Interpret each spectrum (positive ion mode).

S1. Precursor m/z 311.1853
123.0416; 13,
123.0805; 7 [C8H11O+],
181.0838; 7,
219.1015; 13,
237.1100; 14,
247.1696; 20 [C16H23O2+ loss of CH2O2 + H2O],
265.1805; 7 [C16H25O3+ loss of CH2O2],
275.1642; 87 [C17H23O3+ loss of 2 H2O],
293.1749; 100 [C17H25O4+ loss of H2O],
311.1854; 25 [C17H27O5+ precursor]
Ion formula probably C17H27O5+. Eluted at 10.0 min.

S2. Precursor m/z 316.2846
86.0601; 6 [C4H8NO+],
100.1120; 7 [C6H14N+],
104.0707; 6 [C4H10NO2+],
116.1071; 6 [C6H14NO+],
130.0863; 29 [C6H12NO2+],
142.1591; 10 [C9H20N+],
148.0967; 4 [C6H14NO3+],
186.1855; 7 [C11H24NO+],
298.2742; 8 [C18H36NO2+ loss of H2O],
316.2845; 100 [C18H38NO3+ precursor]
Composition C18H38NO3+; not identified further. Eluted at 9.6 min.

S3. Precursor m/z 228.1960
81.0701; 30 [C6H9+],
95.0856; 40 [C7H11+],
100.1121; 12 [C6H14N+],
101.1154; 10,
119.0855; 14 [C9H11+],
133.1012; 13 [C10H13+ loss of C3H13NO2],
161.1326; 19 [C12H17+ loss of CH9NO2],
196.1695; 24 [C12H22NO+ loss of CH4O],
211.1694; 14 [C13H23O2+ loss of NH3],
228.1962; 100 [C13H26NO2+ precursor]
Ion C13H26NO2+, likely [M+H]+ of C13H25NO2; structure open. Eluted at 8.6 min.

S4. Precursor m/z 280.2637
81.0701; 80 [C6H9+],
83.0857; 48 [C6H11+],
95.0856; 100 [C7H11+],
97.1013; 35 [C7H13+],
109.1013; 65 [C8H13+],
123.1170; 33 [C9H15+],
133.1013; 35 [C10H13+],
245.2266; 63 [C18H29+ loss of H2O + NH3],
263.2373; 58 [C18H31O+ loss of NH3],
280.2629; 49 [C18H34NO+ precursor]
Composition C18H34NO+; not identified further. Eluted at 10.1 min.

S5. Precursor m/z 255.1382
95.0856; 5 [C7H11+],
103.0543; 7 [C8H7+],
131.0491; 14 [C9H7O+],
131.0856; 11 [C10H11+],
137.0959; 5 [C9H13O+],
159.0805; 6 [C11H11O+ loss of C6H8O],
195.1380; 8,
219.1175; 14 [C17H15+ loss of 2 H2O],
240.1137; 5 [C16H16O2+•],
255.1383; 100 [C17H19O2+ precursor]
Composition C17H19O2+; not identified further. Eluted at 8.9 min.

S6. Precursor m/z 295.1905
85.0285; 78 [C4H5O2+],
101.0233; 38 [C4H5O3+],
139.1117; 23 [C9H15O+],
165.0546; 12 [C9H9O3+],
175.1117; 34 [C12H15O+],
193.1223; 31 [C12H17O2+],
203.1065; 13,
221.1173; 100 [C13H17O3+ loss of C4H10O],
239.1278; 21 [C13H19O4+ loss of C4H8],
295.1902; 25 [C17H27O4+ precursor]
Ion C17H27O4+, likely [M+H]+ of C17H26O4; structure open. Eluted at 9.6 min.

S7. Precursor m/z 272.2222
81.0701; 7 [C6H9+],
95.0856; 15 [C7H11+],
109.1013; 10 [C8H13+],
121.1012; 7 [C9H13+],
135.1168; 7 [C10H15+],
191.1793; 9 [C14H23+ loss of CH7NO3],
195.1380; 9 [C12H19O2+ loss of C3H11NO],
208.2060; 20 [C14H26N+ loss of CH2O2 + H2O],
254.2116; 100 [C15H28NO2+ loss of H2O],
255.1590; 10
Ion C15H30NO3+, likely [M+H]+ of C15H29NO3; structure open. Eluted at 8.8 min.
Structure candidates for C15H29NO3 [M+H]+, most likely first: 15-amino-15-oxopentadecanoic acid, NC(=O)CCCCCCCCCCCCCC(=O)O (in silico), p=16%; none of these, p=84%

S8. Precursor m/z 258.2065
81.0701; 8 [C6H9+],
83.0857; 6 [C6H11+],
95.0855; 7 [C7H11+],
107.0855; 7 [C8H11+],
121.1012; 6 [C9H13+],
163.1481; 20 [C12H19+ loss of C2H9NO3],
173.1326; 8 [C13H17+ loss of CH11NO3],
180.1747; 21 [C12H22N+ loss of C2H6O3],
181.1586; 10 [C12H21O+ loss of C2H7NO2],
226.1803; 100 [C13H24NO2+ loss of CH4O]
Composition C14H28NO3+; not identified further. Eluted at 9.1 min.

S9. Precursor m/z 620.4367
87.0441; 22 [C4H7O2+],
89.0598; 100 [C4H9O2+],
121.0649; 26 [C8H9O+],
133.0860; 80 [C6H13O3+],
147.0807; 15 [C10H11O+],
165.0907; 15 [C10H13O2+],
177.1123; 21 [C8H17O4+],
233.1899; 32 [C16H25O+],
277.2162; 54 [C18H29O2+],
603.4099; 21 [C32H59O10+ loss of NH3]
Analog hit: Nonoxynol-9 | CCCCCCCCCc1ccc(OCCOCCOCCOCCOCCOCCOCCOCCOCCO)cc1 | [M+NH4]+ | delta -14.0157 | -CH2. That gives C32H58O10 ([M+NH4]+). Suggests one CH2 fewer (demethylated form or lower homolog). The link is tentative. Eluted at 10.4 min.

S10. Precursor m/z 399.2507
83.0857; 26 [C6H11+],
98.9842; 17 [H4O4P+],
101.0962; 34 [C6H13O+ from *CCOCCCC],
124.9999; 6 [C2H6O4P+],
143.0105; 17 [C2H8O5P+],
199.0731; 100 [C6H16O5P+],
243.0996; 3 [C8H20O6P+],
299.1620; 40 [C12H28O6P+ from *OP(=O)(OCCOCCCC)OCCOCCCC],
358.1508; 19,
399.2510; 6 [C18H40O7P+ precursor]
[M+H]+, C18H39O7P, CCCCOCCOP(=O)(OCCOCCCC)OCCOCCCC, Tri(butoxyethyl)phosphate [level 2] Stereochemistry is not determined. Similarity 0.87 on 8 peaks. Eluted at 10.4 min.

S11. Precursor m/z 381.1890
123.0417; 7 [C5H8NaO2+],
123.0803; 4 [C8H11O+],
137.0576; 4 [C6H10NaO2+],
163.0739; 4 [C8H12NaO2+],
193.0838; 11 [C9H14NaO3+],
195.0995; 7 [C9H16NaO3+],
209.0787; 14 [C9H14NaO4+],
237.1102; 7 [C11H18NaO4+],
366.1617; 5,
381.1871; 100 [C18H30NaO7+ precursor]
Ion C18H30NaO7+, likely [M+Na]+ of C18H30O7; structure open. Eluted at 8.9 min.

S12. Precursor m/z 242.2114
81.0701; 15 [C6H9+],
83.0857; 11 [C6H11+],
93.0700; 9 [C7H9+],
95.0856; 26 [C7H11+],
109.1012; 16 [C8H13+],
133.1012; 8 [C10H13+],
175.1482; 14 [C13H19+ loss of CH9NO2],
210.1853; 28 [C13H24NO+ loss of CH4O],
225.1851; 10 [C14H25O2+ loss of NH3],
242.2116; 100 [C14H28NO2+ precursor]
Composition C14H28NO2+; not identified further. Eluted at 9.4 min.

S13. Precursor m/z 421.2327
80.9480; 2,
90.9768; 2,
123.0418; 1,
146.9819; 27 [C2H5NaO4P+],
194.1151; 2,
203.0448; 6 [C6H13NaO4P+],
221.0553; 9 [C6H15NaO5P+],
321.1442; 27 [C12H27NaO6P+],
375.1910; 2 [C16H33NaO6P+ loss of C2H6O],
421.2329; 100 [C18H39NaO7P+ precursor]
Ion C18H39NaO7P+, likely [M+Na]+ of C18H39O7P; structure open. Likely class: Organic phosphoric acids and derivatives. Eluted at 10.5 min.
Structure candidates for C18H39O7P [M+Na]+, most likely first: Tri(butoxyethyl)phosphate, CCCCOCCOP(=O)(OCCOCCCC)OCCOCCCC, p=17%; none of these, p=83%

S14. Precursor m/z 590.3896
87.0442; 51 [C4H7O2+],
89.0598; 18 [C4H9O2+],
103.0390; 100 [C4H7O3+],
121.0648; 18 [C8H9O+],
131.0703; 23 [C6H11O3+],
133.0859; 13 [C6H13O3+],
165.0910; 14 [C10H13O2+],
175.0966; 17 [C8H15O4+],
233.1901; 19 [C16H25O+],
277.2163; 31 [C18H29O2+]
Ion C30H56NO10+, likely [M+NH4]+ of C30H52O10; structure open. Eluted at 10.4 min.
Structure candidates for C30H52O10 [M+NH4]+, most likely first: CC(C)(C)CC(C)(C)c1ccc(OCCOCCOCCOCCOCCOCCOCCOCC(=O)O)cc1 (in silico), p=18%; CCCCCCCCc1ccc(OCCOCCOCCOCCOCCOCCOCCOCC(=O)O)cc1, p=7%; none of these, p=75%

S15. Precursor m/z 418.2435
83.0491; 5 [C5H7O+],
101.0596; 25 [C5H9O2+],
111.0439; 54 [C6H7O2+],
129.0544; 66 [C6H9O3+],
147.0649; 36 [C6H11O4+],
183.1013; 29 [C10H15O3+],
201.1118; 100 [C10H17O4+],
255.1588; 5 [C14H23O4+],
329.1591; 9 [C16H25O7+ loss of C4H11NO],
401.2166; 21 [C20H33O8+ loss of NH3]
Composition C20H36NO8+; not identified further. Eluted at 9.5 min.

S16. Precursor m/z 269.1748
123.0416; 8,
139.0390; 38 [C7H7O3+],
148.0756; 16,
153.0913; 7 [C9H13O2+],
157.0497; 75 [C7H9O4+],
195.1016; 65 [C11H15O3+ loss of C4H10O],
213.1122; 76 [C11H17O4+ loss of C4H8],
223.1698; 7 [C14H23O2+ loss of CH2O2],
251.1641; 57 [C15H23O3+ loss of H2O],
269.1748; 100 [C15H25O4+ precursor]
Composition C15H25O4+; not identified further. Eluted at 9.3 min.

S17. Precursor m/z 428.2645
83.0493; 24 [C5H7O+],
95.0492; 24 [C6H7O+],
95.0856; 14 [C7H11+],
109.0648; 21 [C7H9O+],
123.0805; 12 [C8H11O+],
139.1118; 12 [C9H15O+],
157.0862; 18 [C8H13O3+],
165.0911; 100 [C10H13O2+],
197.1172; 59 [C11H17O3+],
214.1437; 14 [C11H20NO3+]
Composition C22H38NO7+; not identified further. Eluted at 8.5 min.

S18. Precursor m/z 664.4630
87.0442; 26 [C4H7O2+],
89.0598; 100 [C4H9O2+],
121.0648; 23 [C8H9O+],
131.0705; 11 [C6H11O3+],
133.0860; 79 [C6H13O3+],
147.0806; 16 [C10H11O+],
165.0912; 16 [C10H13O2+],
177.1123; 27 [C8H17O4+],
233.1901; 32,
277.2165; 45 [C18H29O2+]
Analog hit: Nonoxynol-9 | CCCCCCCCCc1ccc(OCCOCCOCCOCCOCCOCCOCCOCCOCCO)cc1 | [M+NH4]+ | delta +30.0106 | +CH2O. So [M+NH4]+ of C34H62O11. The link is tentative. Eluted at 10.4 min.

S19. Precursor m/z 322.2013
83.0493; 5 [C5H7O+],
97.0649; 7 [C6H9O+],
99.0442; 6 [C5H7O2+],
111.0807; 8 [C7H11O+],
119.0857; 7 [C9H11+],
187.1125; 6 [C13H15O+],
227.1439; 8 [C16H19O+ loss of C2H9NO3],
287.1643; 100 [C18H23O3+ loss of H2O + NH3],
305.1745; 28 [C18H25O4+ loss of NH3],
322.2031; 20 [C18H28NO4+ precursor]
Ion C18H28NO4+, likely [M+NH4]+ of C18H24O4; structure open. Eluted at 8.5 min.
Structure candidates for C18H24O4 [M+NH4]+, most likely first: CC1=CC(=O)C(C)(CCC(=O)O)C2C3CC4CC12CC4(C)O3, p=14%; CC(C=CC1(O)C(C)=C(C2CC2)C(=O)CC1(C)C)=CC(=O)O, p=13%; C=CCC1=C(C)C(O)(C=CC(C)=CC(=O)O)C(C)(C)CC1=O, p=6%; CC12CCC34CC3(CC(=O)O)C(=O)CCC4C1(C)CCC2=O, p=6%; none of these, p=61%

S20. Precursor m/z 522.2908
101.0598; 100 [C5H9O2+],
111.0441; 40 [C6H7O2+],
115.0754; 73 [C6H11O2+],
129.0546; 18 [C6H9O3+],
169.0861; 14 [C9H13O3+],
187.0964; 30 [C9H15O4+],
245.1386; 35 [C12H21O5+],
259.1538; 35 [C13H23O5+],
287.1490; 35 [C14H23O6+],
301.1635; 16
Ion C24H44NO11+, likely [M+NH4]+ of C24H40O11; structure open. Eluted at 9.2 min.

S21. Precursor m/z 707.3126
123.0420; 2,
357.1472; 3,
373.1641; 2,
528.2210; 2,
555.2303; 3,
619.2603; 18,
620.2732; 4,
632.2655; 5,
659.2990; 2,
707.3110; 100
No annotation. Eluted at 10.4 min.

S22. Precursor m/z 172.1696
81.0699; 1,
85.1012; 1 [C6H13+ loss of C4H9NO],
88.0757; 21 [C4H10NO+ loss of C6H12],
95.0855; 1 [C7H11+ loss of C3H11NO],
102.0913; 11 [C5H12NO+ loss of C5H10],
109.1013; 1 [C8H13+ loss of C2H9NO],
116.1070; 3 [C6H14NO+ loss of C4H8],
130.1224; 1,
148.9769; 1,
172.1695; 100 [C10H22NO+ precursor]
Ion C10H22NO+, likely [M+H]+ of C10H21NO; structure open. Eluted at 9.1 min.
Structure candidates for C10H21NO [M+H]+, most likely first: Decanamide, CCCCCCCCCC(N)=O, p=20%; none of these, p=80%

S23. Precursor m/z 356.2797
89.0599; 24,
93.0699; 6 [C7H9+],
95.0492; 2,
121.0649; 58 [C8H9O+],
133.0860; 16,
139.0754; 6 [C8H11O2+],
147.0806; 4,
165.0912; 47 [C10H13O2+],
209.1174; 4,
227.1281; 100 [C12H19O4+]
Composition C20H38NO4+; not identified further. Eluted at 10.5 min.

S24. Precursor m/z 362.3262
75.0443; 2 [C3H7O2+],
85.1013; 1 [C6H13+],
88.0758; 3 [C4H10NO+],
97.0648; 2 [C6H9O+],
99.0441; 1 [C5H7O2+],
102.0914; 7 [C5H12NO+],
120.1019; 17 [C5H14NO2+],
132.1020; 2 [C6H14NO2+],
318.3003; 2 [C18H40NO3+ loss of C2H4O],
362.3267; 100 [C20H44NO4+ precursor]
Ion C20H44NO4+, likely [M]+ of C20H44NO4; structure open. Eluted at 9.5 min.
Structure candidates for C20H44NO4 [M]+, most likely first: CCCCCCCCCCCCOCC(O)C[N+](C)(CCO)CCO, p=38%; none of these, p=62%

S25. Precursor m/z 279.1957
107.0855; 12 [C8H11+],
145.1012; 20 [C11H13+],
149.0961; 37 [C10H13O+],
159.1170; 18 [C12H15+],
163.1118; 29 [C11H15O+],
191.1066; 16 [C12H15O2+ loss of C5H12O],
205.1588; 25 [C14H21O+ loss of C3H6O2],
219.1745; 19 [C15H23O+ loss of C2H4O2],
247.1697; 39 [C16H23O2+ loss of CH4O],
279.1954; 100 [C17H27O3+ precursor]
Composition C17H27O3+; not identified further. Eluted at 8.5 min.

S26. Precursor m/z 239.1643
85.0649; 34 [C5H9O+],
89.0597; 14,
109.0648; 21 [C7H9O+],
123.0804; 27 [C8H11O+],
137.0961; 39 [C9H13O+],
151.0754; 15 [C9H11O2+ loss of C5H12O],
179.1066; 20 [C11H15O2+ loss of C3H8O],
193.1223; 40 [C12H17O2+ loss of C2H6O],
221.1536; 36 [C14H21O2+ loss of H2O],
239.1643; 100 [C14H23O3+ precursor]
Composition C14H23O3+; not identified further. Eluted at 9.1 min.

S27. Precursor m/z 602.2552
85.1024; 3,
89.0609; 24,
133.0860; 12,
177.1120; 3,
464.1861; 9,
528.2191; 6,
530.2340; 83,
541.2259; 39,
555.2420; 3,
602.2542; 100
Unassigned. Eluted at 10.0 min.

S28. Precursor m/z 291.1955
85.1014; 3,
89.0599; 4,
95.0856; 2,
121.1010; 2,
151.0965; 3,
203.1066; 2,
233.1537; 3,
249.1851; 100 [C16H25O2+ loss of C2H2O],
291.1945; 66 [C18H27O3+ precursor]
Composition C18H27O3+; not identified further. Eluted at 10.2 min.

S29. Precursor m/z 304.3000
91.0543; 44 [C7H7+],
113.0599; 1,
212.2374; 26 [C14H30N+ loss of C7H8],
304.3001; 100 [C21H38N+ precursor]
Benzododecinium, CCCCCCCCCCCC[N+](C)(C)Cc1ccccc1 or a close isomer (C21H38N, [M]+). Eluted at 10.2 min.
Structure candidates for C21H38N [M]+, most likely first: Benzododecinium, CCCCCCCCCCCC[N+](C)(C)Cc1ccccc1, p=97%; none of these, p=3%

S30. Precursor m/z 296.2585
81.0701; 49 [C6H9+],
93.0700; 32 [C7H9+],
95.0856; 49 [C7H11+],
107.0856; 33 [C8H11+],
109.1012; 34 [C8H13+],
121.1012; 38 [C9H13+],
135.1168; 42 [C10H15+],
153.1274; 82 [C10H17O+],
261.2215; 33 [C18H29O+ loss of H2O + NH3],
279.2320; 100 [C18H31O2+ loss of NH3]
Composition C18H34NO2+; not identified further. Eluted at 10.3 min.

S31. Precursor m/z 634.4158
87.0442; 48 [C4H7O2+],
89.0598; 19 [C4H9O2+],
103.0390; 100 [C4H7O3+],
121.0648; 14 [C8H9O+],
131.0701; 15 [C6H11O3+],
133.0860; 13 [C6H13O3+],
165.0909; 14 [C10H13O2+],
233.1902; 17 [C16H25O+],
277.2167; 29 [C18H29O2+],
634.4123; 13 [C32H60NO11+ precursor]
Ion C32H60NO11+, likely [M+NH4]+ of C32H56O11; structure open. Eluted at 10.4 min.
Structure candidates for C32H56O11 [M+NH4]+, most likely first: CC(C)(C)CC(C)(C)c1ccc(OCCOCCOCCOCCOCCOCCOCCOCCOCC(=O)O)cc1 (in silico), p=9%; CCCCCCCCc1ccccc1OCCOCCOCCOCCOCCOCCOCCOCCOCC(=O)O, p=6%; CCCCCCCCc1ccc(OCCOCCOCCOCCOCCOCCOCCOCCOCC(=O)O)cc1, p=3%; none of these, p=82%

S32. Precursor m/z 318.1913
91.0542; 47 [C7H7+],
95.0856; 41 [C7H11+],
97.0648; 87 [C6H9O+],
99.0441; 49 [C5H7O2+],
101.0598; 67 [C5H9O2+],
109.0648; 36 [C7H9O+],
111.0805; 40 [C7H11O+],
113.0597; 100 [C6H9O2+],
123.0804; 52 [C8H11O+],
169.0863; 35 [C9H13O3+]
Composition C15H28NO6+; not identified further. Eluted at 8.6 min.

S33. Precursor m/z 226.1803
81.0701; 21 [C6H9+],
83.0857; 20 [C6H11+],
95.0855; 19 [C7H11+],
97.1012; 16 [C7H13+],
107.0856; 17 [C8H11+],
121.1012; 15 [C9H13+],
162.0074; 11,
163.1482; 33 [C12H19+ loss of CH5NO2],
180.1747; 69 [C12H22N+ loss of CH2O2],
226.1802; 100 [C13H24NO2+ precursor]
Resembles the [M+H-H2O]+ spectrum of Brassylic acid (O=C(O)CCCCCCCCCCCC(=O)O, m/z 227.1642); the precursor differs by +HN -O. Ion formula C13H24NO2+. The formula is firmer than the structure. Eluted at 9.1 min.

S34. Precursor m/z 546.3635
87.0442; 59 [C4H7O2+],
89.0598; 18 [C4H9O2+],
103.0390; 100 [C4H7O3+],
121.0648; 24 [C8H9O+],
131.0703; 34 [C6H11O3+],
165.0910; 18 [C10H13O2+],
175.0966; 20 [C8H15O4+],
233.1901; 20 [C16H25O+],
277.2164; 26 [C18H29O2+],
417.2119; 19 [C20H33O9+]
Ion C28H52NO9+, likely [M+NH4]+ of C28H48O9; structure open. Likely class: Benzene and substituted derivatives. Eluted at 10.4 min.
Structure candidates for C28H48O9 [M+NH4]+, most likely first: CC(C)(C)CC(C)(C)c1ccc(OCCOCCOCCOCCOCCOCCOCC(=O)O)cc1 (in silico), p=22%; CCCCCCCCc1ccc(OCCOCCOCCOCCOCCOCCOCC(=O)O)cc1, p=6%; none of these, p=72%

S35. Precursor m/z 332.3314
91.0543; 42 [C7H7+],
119.0856; 1,
240.2687; 25 [C16H34N+ loss of C7H8],
332.3314; 100 [C23H42N+ precursor]
Benzyl-dimethyl-tetradecylammonium, CCCCCCCCCCCCCC[N+](C)(C)Cc1ccccc1 or a close isomer (C23H42N, [M]+). Eluted at 10.6 min.
Structure candidates for C23H42N [M]+, most likely first: Benzyl-dimethyl-tetradecylammonium, CCCCCCCCCCCCCC[N+](C)(C)Cc1ccccc1, p=99%; none of these, p=1%

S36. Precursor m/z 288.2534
88.0758; 100 [C4H10NO+],
106.0863; 27 [C4H12NO2+],
227.2007; 56 [C14H27O2+ loss of C2H7NO],
288.2535; 36 [C16H34NO3+ precursor]
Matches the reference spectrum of Lauryl diethanolamide. Formula C16H33NO3, ion [M+H]+, structure CCCCCCCCCCCC(=O)N(CCO)CCO. Branching and double-bond position are not determined by this spectrum. Eluted at 9.1 min.

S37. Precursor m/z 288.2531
88.0758; 52 [C4H10NO+],
95.0856; 3 [C7H11+],
106.0863; 100 [C4H12NO2+],
227.2007; 24 [C14H27O2+ loss of C2H7NO],
270.2421; 5 [C16H32NO2+ loss of H2O],
270.2783; 4,
288.2529; 16 [C16H34NO3+ precursor]
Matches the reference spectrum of Lauryl diethanolamide. Formula C16H33NO3, ion [M+H]+, structure CCCCCCCCCCCC(=O)N(CCO)CCO. Branching and double-bond position are not determined by this spectrum. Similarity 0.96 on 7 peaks. Eluted at 9.7 min.

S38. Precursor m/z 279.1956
131.0857; 6 [C10H11+],
145.1012; 24 [C11H13+],
159.1169; 23 [C12H15+],
191.1067; 14 [C12H15O2+ loss of C5H12O],
201.1637; 26 [C15H21+ loss of C2H6O3],
205.1224; 9 [C13H17O2+ loss of C4H10O],
205.1588; 15 [C14H21O+ loss of C3H6O2],
219.1745; 7 [C15H23O+ loss of C2H4O2],
247.1694; 100 [C16H23O2+ loss of CH4O],
279.1950; 16 [C17H27O3+ precursor]
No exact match. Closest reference: Methyl jasmonate, CCC=CCC1C(=O)CCC1CC(=O)OC ([M+H]+ 225.1485), shifted by +54.0470 (+C4H6). That gives C17H26O3 ([M+H]+). Treat the relationship as a lead only. Eluted at 9.2 min.

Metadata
Source given for the study: environmental samples
Acquired on: Q Exactive
Setting: dark incubation experiment
Material: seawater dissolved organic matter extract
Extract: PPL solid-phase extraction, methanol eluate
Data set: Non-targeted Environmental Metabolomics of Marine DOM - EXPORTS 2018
